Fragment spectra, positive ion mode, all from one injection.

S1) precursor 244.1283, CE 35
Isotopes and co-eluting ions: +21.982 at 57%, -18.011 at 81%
strong (>30%): 86.0596 [C4H8NO+ (C6H10N2O3 lost)] 88.0752 [C4H10NO+ (C6H8N2O3 lost)]
medium (5-30%): 70.0647 [C4H8N+ (C6H10N2O4 lost)] 83.8945 145.0967 [C6H13N2O2+ (C4H5NO2 lost)]
Result: Composition C10H18N3O4+; not identified further. Retention time: 276 s.
Chance of each structure for C10H17N3O4 [M+H]+: CC(=O)NCC(=O)NCC(=O)N1CCOCC1 (in silico): 14%; something else: 86%

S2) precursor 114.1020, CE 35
strong (>30%): 55.0289 [C2H3N2+ (C3H9N lost)] 68.0492 [C4H6N+ (CH6N2 lost)] 72.0806 [C4H10N+ (CH2N2 lost)] 97.0756 [C5H9N2+ (NH3 lost)] 114.1022 [precursor]
medium (5-30%): 55.0540 [C4H7+ (CH5N3 lost)] 55.0626 55.9673 57.9190 62.9053 69.0696 72.0217 72.0240 86.0598 96.0802
Result: Ion C5H12N3+, likely [M+H]+ of C5H11N3; structure open. Retention time: 276 s.

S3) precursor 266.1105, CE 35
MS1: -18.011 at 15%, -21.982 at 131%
strong (>30%): 70.0648 [C4H8N+ (C6H9N2NaO4 lost)]
medium (5-30%): 72.9555 130.0100 [C2H5NNaO4+ (C8H12N2 lost)] 173.1020 225.8854 257.7834
Result: Composition C10H17N3NaO4+; not identified further. Another ion of the same compound would help confirm this. Retention time: 277 s.

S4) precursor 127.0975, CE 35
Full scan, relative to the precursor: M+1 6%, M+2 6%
strong (>30%): 68.0491 [C4H6N+ (CH5N3 lost)] 85.0756 [C4H9N2+ (CH2N2 lost)] 110.0707 [C5H8N3+ (NH3 lost)] 127.0972 [precursor]
weak (<5%): 59.0475
Result: Ion C5H11N4+, likely [M+H]+ of C5H10N4; structure open. Class: Organonitrogen compounds. Retention time: 277 s.
Chance of each structure for C5H10N4 [M+H]+: 2-(3-cyanopropyl)guanidine, N#CCCCN=C(N)N: 49%; 5,6-dihydro-1H-pyridazine-2-carboximidamide, N=C(N)N1C=CCCN1: 4%; something else: 47%

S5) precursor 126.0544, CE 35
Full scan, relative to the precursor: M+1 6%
strong (>30%): 126.0543 [precursor]
medium (5-30%): 53.0382 [C4H5+ (C2H3NO2 lost)] 56.0491 [C3H6N+ (C3H2O2 lost)] 71.0123 [C3H3O2+ (C3H5N lost)] 81.0330 [C5H5O+ (CH3NO lost)]
weak (<5%): 52.8927 54.0335 [C3H4N+ (C3H4O2 lost)] 54.0349 55.0176 [C3H3O+ (C3H5NO lost)] 55.0539 [C4H7+ (C2HNO2 lost)] 56.9394 57.0332 [C3H5O+ (C3H3NO lost)] 61.0447 68.9967 [C3HO2+ (C3H7N lost)] 70.0647 [C4H8N+ (C2O2 lost)] 71.0601 80.0490 [C5H6N+ (CH2O2 lost)] 84.0438 [C4H6NO+ (C2H2O lost)] 84.0803 98.0595 [C5H8NO+ (CO lost)] 98.0706 108.0437 [C6H6NO+ (H2O lost)] 109.0278 [C6H5O2+ (NH3 lost)] 111.0309 [C5H5NO2+•] 122.8504
Result: Ion C6H8NO2+, likely [M+H]+ of C6H7NO2; structure open. Retention time: 278 s.
Chance of each structure for C6H7NO2 [M+H]+: 2-methyl-4H-1,4-oxazepin-5-one, CC1=CNC(=O)C=CO1: 6%; Cc1occc(=O)c1N (in silico): 4%; Cc1c(N)occc1=O (in silico): 3%; something else: 87%

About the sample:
Species: Homo sapiens
MS platform: Obitrap ID-X Tribrid
Study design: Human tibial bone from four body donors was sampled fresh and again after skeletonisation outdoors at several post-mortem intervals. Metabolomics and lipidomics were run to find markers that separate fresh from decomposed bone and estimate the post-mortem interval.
Method: HILIC, positive ESI, metabolomics
Clinical group: deceased body donor
Decomposition stage: Skeletonised
Material: tibial bone
Time: 834 days post-mortem
Data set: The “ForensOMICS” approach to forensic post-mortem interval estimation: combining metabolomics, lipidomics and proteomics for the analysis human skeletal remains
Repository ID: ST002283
